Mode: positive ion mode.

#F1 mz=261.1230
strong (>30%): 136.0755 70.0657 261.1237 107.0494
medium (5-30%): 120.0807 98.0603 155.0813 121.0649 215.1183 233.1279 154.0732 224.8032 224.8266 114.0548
[M+H]+, C14H16N2O3, O=C1C(Cc2ccc(O)cc2)N=C(O)C2CCCN12, cyclo(tyrosyl-prolyl) [level 2]. Compound class: Organic acids and derivatives > Carboxylic acids and derivatives. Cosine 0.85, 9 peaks. Eluted at 2.1 min.
Peak assignments: 261.1237 = C14H17N2O3+ (precursor) | 233.1279 = C13H17N2O2+ | 155.0813 = C7H11N2O2+ (*C1N=C(O)C2CCCN2C1=O) | 136.0755 = C8H10NO+ tyrosine immonium | 107.0494 = C7H7O+ hydroxybenzyl | 98.0603 = C5H8NO+ | 70.0657 = C4H8N+ pyrrolinium (proline/pyrrolidine immonium)

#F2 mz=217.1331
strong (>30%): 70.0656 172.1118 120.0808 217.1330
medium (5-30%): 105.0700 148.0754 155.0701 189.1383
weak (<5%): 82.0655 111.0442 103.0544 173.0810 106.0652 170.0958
Composition C13H17N2O+; not identified further. May be an in-source fragment. Eluted at 2.6 min.
Peak assignments: 217.1330 = C13H17N2O+ (precursor) | 189.1383 = C12H17N2+ | 172.1118 = C12H14N+ | 148.0754 = C9H10NO+ | 120.0808 = C8H10N+ | 105.0700 = C8H9+ | 82.0655 = C5H8N+ | 70.0656 = C4H8N+

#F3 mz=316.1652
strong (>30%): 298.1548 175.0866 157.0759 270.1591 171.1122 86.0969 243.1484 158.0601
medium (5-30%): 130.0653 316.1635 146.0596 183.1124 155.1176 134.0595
C17H21N3O3, [M+H]+, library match (level 2). SMILES CC(C)CC1NC(=O)C2CC3(O)c4ccccc4NC3N2C1=O Isomers are not excluded. Compound class: Organoheterocyclic compounds / Indoles and derivatives. Eluted at 2.7 min.
Peak assignments: 316.1635 = C17H22N3O3+ (precursor) | 298.1548 = C17H20N3O2+ | 243.1484 = C15H19N2O+ | 183.1124 = C9H15N2O2+ | 175.0866 = C10H11N2O+ | 171.1122 = C8H15N2O2+ | 158.0601 = C10H8NO+ | 157.0759 = C10H9N2+ | 155.1176 = C8H15N2O+ | 146.0596 = C9H8NO+ | 134.0595 = C8H8NO+ | 130.0653 = C9H8N+ | 86.0969 = C5H12N+

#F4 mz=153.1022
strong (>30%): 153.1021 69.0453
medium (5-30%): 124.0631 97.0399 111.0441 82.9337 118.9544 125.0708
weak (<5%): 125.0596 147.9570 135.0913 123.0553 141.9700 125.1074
Composition C8H13N2O+; not identified further. Eluted at 2.3 min.
Peak assignments: 153.1021 = C8H13N2O+ (precursor) | 135.0913 = C8H11N2+ | 125.1074 = C7H13N2+ | 125.0708 = C6H9N2O+ | 124.0631 = C6H8N2O+• | 123.0553 = C6H7N2O+ | 97.0399 = C4H5N2O+ | 69.0453 = C3H5N2+

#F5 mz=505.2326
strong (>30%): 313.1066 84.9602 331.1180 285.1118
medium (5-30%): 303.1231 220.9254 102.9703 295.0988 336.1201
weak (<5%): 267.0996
Not annotated. Eluted at 2.3 min.

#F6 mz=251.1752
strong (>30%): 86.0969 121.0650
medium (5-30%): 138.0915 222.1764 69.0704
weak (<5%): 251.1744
C14H23N2O2+; most likely C14H22N2O2 as [M+H]+. No structure assigned. Likely class: Carboxylic acids and derivatives. Eluted at 2.1 min.
Peak assignments: 251.1744 = C14H23N2O2+ (precursor) | 138.0915 = C8H12NO+ | 121.0650 = C8H9O+ | 86.0969 = C5H12N+ | 69.0704 = C5H9+

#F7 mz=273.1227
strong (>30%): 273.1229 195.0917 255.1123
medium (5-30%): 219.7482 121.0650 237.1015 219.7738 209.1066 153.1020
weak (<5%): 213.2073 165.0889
C15H17N2O3+; most likely C15H16N2O3 as [M+H]+. No structure assigned. Likely class: Harmala alkaloids. Eluted at 2.0 min.
Structure candidates for C15H16N2O3 [M+H]+, most likely first: 4-(9H-Pyrido[3,4-b]indol-1-yl)-1,2,4-butanetriol, OCC(O)CC(O)c1nccc2c1[nH]c1ccccc12 0.37 | something else 0.63
Peak assignments: 273.1229 = C15H17N2O3+ (precursor) | 255.1123 = C15H15N2O2+ | 237.1015 = C15H13N2O+ | 209.1066 = C14H13N2+ | 195.0917 = C13H11N2+ | 153.1020 = C8H13N2O+ | 121.0650 = C8H9O+

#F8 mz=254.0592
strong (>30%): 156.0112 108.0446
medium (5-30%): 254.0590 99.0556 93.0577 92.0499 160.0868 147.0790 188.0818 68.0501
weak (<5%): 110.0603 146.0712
C10H12N3O3S+; most likely C10H11N3O3S as [M+H]+. No structure assigned. Likely class: Benzene and substituted derivatives. Eluted at 2.8 min.
Peak assignments: 254.0590 = C10H12N3O3S+ (precursor) | 188.0818 = C10H10N3O+ | 160.0868 = C9H10N3+ | 156.0112 = C6H6NO2S+ | 147.0790 = C8H9N3+• | 146.0712 = C8H8N3+ | 110.0603 = C6H8NO+ | 108.0446 = C6H6NO+ | 99.0556 = C4H7N2O+ | 93.0577 = C6H7N+• | 92.0499 = C6H6N+ | 68.0501 = C4H6N+

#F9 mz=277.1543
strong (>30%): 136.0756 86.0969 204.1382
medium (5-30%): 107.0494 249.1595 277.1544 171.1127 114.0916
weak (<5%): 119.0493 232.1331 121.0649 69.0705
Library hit: Cyclo(Tyr-Leu); C15H20N2O3; [M+H]+; CC(C)CC1NC(=O)C(Cc2ccc(O)cc2)NC1=O. A positional isomer or stereoisomer could give the same spectrum. (Carboxylic acids and derivatives). Eluted at 2.3 min.
Peak assignments: 277.1544 = C15H21N2O3+ (precursor) | 249.1595 = C14H21N2O2+ | 232.1331 = C14H18NO2+ | 204.1382 = C13H18NO+ | 171.1127 = C8H15N2O2+ | 136.0756 = C8H10NO+ | 121.0649 = C8H9O+ | 119.0493 = C8H7O+ | 114.0916 = C6H12NO+ | 107.0494 = C7H7O+ | 86.0969 = C5H12N+ | 69.0705 = C5H9+

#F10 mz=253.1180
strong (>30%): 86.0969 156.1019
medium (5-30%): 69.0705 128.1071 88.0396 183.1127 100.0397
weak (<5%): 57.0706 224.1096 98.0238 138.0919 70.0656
Composition C12H17N2O4+; not identified further. Likely class: Carboxylic acids and derivatives. Eluted at 2.7 min.
Peak assignments: 183.1127 = C9H15N2O2+ | 156.1019 = C8H14NO2+ | 128.1071 = C7H14NO+ | 100.0397 = C4H6NO2+ | 88.0396 = C3H6NO2+ | 86.0969 = C5H12N+ | 69.0705 = C5H9+

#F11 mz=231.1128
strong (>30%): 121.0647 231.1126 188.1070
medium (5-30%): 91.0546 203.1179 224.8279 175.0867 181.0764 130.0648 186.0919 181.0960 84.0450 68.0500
Composition C13H15N2O2+; not identified further. Eluted at 2.7 min.
Structure candidates for C13H16N2O3 [M+H-H2O]+, most likely first: N-[2-(4-hydroxyphenyl)ethyl]-5-oxopyrrolidine-2-carboxamide, O=C1CCC(C(=O)NCCc2ccc(O)cc2)N1 0.24 | N-[2-(2-hydroxyphenyl)ethyl]-5-oxopyrrolidine-2-carboxamide, O=C1CCC(C(=O)NCCc2ccccc2O)N1 0.03 | something else 0.73
Peak assignments: 231.1126 = C13H15N2O2+ (precursor) | 203.1179 = C12H15N2O+ | 188.1070 = C12H14NO+ | 186.0919 = C12H12NO+ | 181.0764 = C12H9N2+ | 175.0867 = C10H11N2O+ | 130.0648 = C9H8N+ | 121.0647 = C8H9O+ | 91.0546 = C7H7+ | 84.0450 = C4H6NO+ | 68.0500 = C4H6N+

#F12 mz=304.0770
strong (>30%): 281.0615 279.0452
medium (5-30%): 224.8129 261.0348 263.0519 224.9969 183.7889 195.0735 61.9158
Unknown. Eluted at 2.1 min.

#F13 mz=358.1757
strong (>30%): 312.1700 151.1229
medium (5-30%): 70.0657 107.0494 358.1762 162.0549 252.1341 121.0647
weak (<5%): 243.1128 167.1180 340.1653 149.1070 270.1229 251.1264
Composition C19H24N3O4+; not identified further. Eluted at 2.7 min.
Peak assignments: 358.1762 = C19H24N3O4+ (precursor) | 340.1653 = C19H22N3O3+ | 312.1700 = C18H22N3O2+ | 252.1341 = C12H18N3O3+ | 243.1128 = C14H15N2O2+ | 167.1180 = C9H15N2O+ | 162.0549 = C9H8NO2+ | 151.1229 = C9H15N2+ | 149.1070 = C9H13N2+ | 121.0647 = C8H9O+ | 107.0494 = C7H7O+ | 70.0657 = C4H8N+

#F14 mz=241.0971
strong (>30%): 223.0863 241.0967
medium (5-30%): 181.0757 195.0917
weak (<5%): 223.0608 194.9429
C14H13N2O2+; most likely C14H12N2O2 as [M+H]+. No structure assigned. Eluted at 2.4 min.
Structure candidates for C14H12N2O2 [M+H]+, most likely first: O=C(O)CCc1nccc2c1[nH]c1ccccc12 0.15 | something else 0.85
Peak assignments: 241.0967 = C14H13N2O2+ (precursor) | 223.0863 = C14H11N2O+ | 195.0917 = C13H11N2+ | 181.0757 = C12H9N2+

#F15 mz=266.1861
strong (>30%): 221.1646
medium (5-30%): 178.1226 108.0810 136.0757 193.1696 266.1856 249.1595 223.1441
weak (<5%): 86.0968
Best ion formula, uncertain: C14H24N3O2+. Eluted at 2.0 min.
Peak assignments: 266.1856 = C14H24N3O2+ (precursor) | 249.1595 = C14H21N2O2+ | 223.1441 = C12H19N2O2+ | 221.1646 = C13H21N2O+ | 193.1696 = C12H21N2+ | 178.1226 = C11H16NO+ | 136.0757 = C8H10NO+ | 108.0810 = C7H10N+ | 86.0968 = C5H12N+

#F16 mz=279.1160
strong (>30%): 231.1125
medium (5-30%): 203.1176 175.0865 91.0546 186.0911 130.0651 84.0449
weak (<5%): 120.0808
C14H19N2O2S+; most likely C14H18N2O2S as [M+H]+. No structure assigned. Likely class: Carboxylic acids and derivatives. Eluted at 2.9 min.
Structure candidates for C14H18N2O2S [M+H]+, most likely first: 3-benzyl-6-(2-methylsulfanylethyl)piperazine-2,5-dione, CSCCC1NC(=O)C(Cc2ccccc2)NC1=O (in silico) 0.21 | something else 0.79
Peak assignments: 231.1125 = C13H15N2O2+ | 203.1176 = C12H15N2O+ | 186.0911 = C12H12NO+ | 175.0865 = C10H11N2O+ | 130.0651 = C9H8N+ | 120.0808 = C8H10N+ | 91.0546 = C7H7+ | 84.0449 = C4H6NO+

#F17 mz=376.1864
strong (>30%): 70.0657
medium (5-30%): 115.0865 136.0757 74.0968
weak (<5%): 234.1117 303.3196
C19H26N3O5+; most likely C19H25N3O5 as [M+H]+. No structure assigned. Likely class: Carboxylic acids and derivatives. Eluted at 2.6 min.
Structure candidates for C19H25N3O5 [M+H]+, most likely first: CC(C)C(=O)C(=O)NC(Cc1ccc(O)cc1)C(=O)N1CCCC1C(N)=O (in silico) 0.14 | something else 0.86
Peak assignments: 234.1117 = C13H16NO3+ | 136.0757 = C8H10NO+ | 115.0865 = C5H11N2O+ | 74.0968 = C4H12N+ | 70.0657 = C4H8N+

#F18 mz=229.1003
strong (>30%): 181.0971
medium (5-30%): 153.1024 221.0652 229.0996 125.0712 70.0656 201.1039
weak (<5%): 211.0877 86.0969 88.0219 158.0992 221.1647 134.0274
Composition C10H17N2O2S+; not identified further. Eluted at 2.8 min.
Peak assignments: 229.0996 = C10H17N2O2S+ (precursor) | 181.0971 = C9H13N2O2+ | 153.1024 = C8H13N2O+ | 125.0712 = C6H9N2O+ | 70.0656 = C4H8N+

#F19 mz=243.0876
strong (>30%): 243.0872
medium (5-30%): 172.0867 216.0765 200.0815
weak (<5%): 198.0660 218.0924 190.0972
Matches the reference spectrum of lumichrome. Formula C12H10N4O2, ion [M+H]+, structure n1c2cc(C)c(C)cc2nc2nc(O)nc(O)c12. Class: Organoheterocyclic compounds / Pteridines and derivatives. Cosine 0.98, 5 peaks. Eluted at 2.9 min.
Peak assignments: 243.0872 = C12H11N4O2+ (precursor) | 216.0765 = C11H10N3O2+ | 200.0815 = C11H10N3O+ | 198.0660 = C11H8N3O+ | 172.0867 = C10H10N3+

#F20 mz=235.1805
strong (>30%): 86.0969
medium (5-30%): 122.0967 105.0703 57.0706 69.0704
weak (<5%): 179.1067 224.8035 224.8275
C14H23N2O+; most likely C14H22N2O as [M+H]+. No structure assigned. Eluted at 2.9 min.
Peak assignments: 122.0967 = C8H12N+ | 105.0703 = C8H9+ | 86.0969 = C5H12N+ | 69.0704 = C5H9+ | 57.0706 = C4H9+

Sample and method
Species: Escherichia coli
Mass spectrometer: Q Exactive HF
Preparation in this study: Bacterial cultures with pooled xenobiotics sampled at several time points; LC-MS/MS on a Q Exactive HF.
Time: time point 1
Method: Q Exactive HF
Project: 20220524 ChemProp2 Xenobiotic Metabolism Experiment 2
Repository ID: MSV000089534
